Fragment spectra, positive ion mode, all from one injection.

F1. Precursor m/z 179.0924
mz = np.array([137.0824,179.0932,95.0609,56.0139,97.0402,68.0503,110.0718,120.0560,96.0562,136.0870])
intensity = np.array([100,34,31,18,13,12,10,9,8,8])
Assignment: Composition C8H11N4O+; not identified further. Class: Azoles. RT = 251 s.
Peak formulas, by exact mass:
- 56.0139 = C2H2NO+ (loss of C6H9N3)
- 68.0503 = C4H6N+ (loss of C4H5N3O)
- 95.0609 = C5H7N2+ (loss of C3H4N2O)
- 96.0562 = C4H6N3+ (loss of C4H5NO)
- 97.0402 = C4H5N2O+ (loss of C4H6N2)
- 110.0718 = C5H8N3+ (loss of C3H3NO)
- 120.0560 = C6H6N3+ (loss of C2H5NO)
- 136.0870 = C7H10N3+ (loss of HNCO)
- 137.0824 = C6H9N4+ (loss of C2H2O)
- 179.0932 = C8H11N4O+ (precursor)

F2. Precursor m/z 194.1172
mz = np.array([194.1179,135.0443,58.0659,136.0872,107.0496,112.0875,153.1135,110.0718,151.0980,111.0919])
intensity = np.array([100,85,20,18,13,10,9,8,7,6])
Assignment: Likely formula C11H15NO2 ([M+H]+, ion C11H16NO2+). RT = 252 s.
Peak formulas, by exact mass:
- 58.0659 = C3H8N+ (loss of C8H8O2)
- 107.0496 = C7H7O+ (loss of C4H9NO)
- 135.0443 = C8H7O2+ (loss of C3H9N)
- 194.1179 = C11H16NO2+ (precursor)

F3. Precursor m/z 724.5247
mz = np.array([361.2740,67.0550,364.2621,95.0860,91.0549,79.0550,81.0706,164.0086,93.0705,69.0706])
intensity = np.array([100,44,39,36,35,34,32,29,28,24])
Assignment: [M+H]+ of PE O-36:5, C41H74NO7P. RT = 252 s.
Peak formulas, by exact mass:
- 67.0550 = C5H7+
- 69.0706 = C5H9+
- 79.0550 = C6H7+
- 81.0706 = C6H9+
- 91.0549 = C7H7+
- 93.0705 = C7H9+
- 95.0860 = C7H11+
- 361.2740 = C23H37O3+
- 364.2621 = C18H39NO4P+

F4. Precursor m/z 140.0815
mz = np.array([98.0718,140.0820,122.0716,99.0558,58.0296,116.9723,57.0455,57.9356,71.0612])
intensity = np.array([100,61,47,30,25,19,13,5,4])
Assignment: Likely formula C6H9N3O ([M+H]+, ion C6H10N3O+). RT = 252 s.
Peak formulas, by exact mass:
- 57.0455 = C2H5N2+ (loss of C4H5NO)
- 58.0296 = C2H4NO+ (loss of C4H6N2)
- 71.0612 = C3H7N2+ (loss of C3H3NO)
- 98.0718 = C4H8N3+ (loss of C2H2O)
- 99.0558 = C4H7N2O+ (loss of C2H3N)
- 122.0716 = C6H8N3+ (loss of H2O)
- 140.0820 = C6H10N3O+ (precursor)

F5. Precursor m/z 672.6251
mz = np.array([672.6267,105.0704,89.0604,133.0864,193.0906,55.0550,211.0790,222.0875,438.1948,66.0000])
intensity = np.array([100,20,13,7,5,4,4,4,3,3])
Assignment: [M+Na]+ of Cer 42:1;O2, C42H83NO3. This ion alone may not settle the call. RT = 254 s.
Peak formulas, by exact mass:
- 55.0550 = C4H7+
- 105.0704 = C8H9+
- 672.6267 = C42H83NNaO3+ (precursor)

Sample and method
Organism: Mus musculus
Instrument: Q Exactive Plus
Study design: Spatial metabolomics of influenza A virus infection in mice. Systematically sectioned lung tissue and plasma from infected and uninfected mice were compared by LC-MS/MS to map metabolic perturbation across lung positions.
Health: healthy
Method: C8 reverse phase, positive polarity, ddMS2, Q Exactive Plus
Treatment: uninfected control
Material: lung tissue
Extract: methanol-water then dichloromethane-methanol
Latitude and longitude as deposited: 35.19 N, 97.44 W
Project: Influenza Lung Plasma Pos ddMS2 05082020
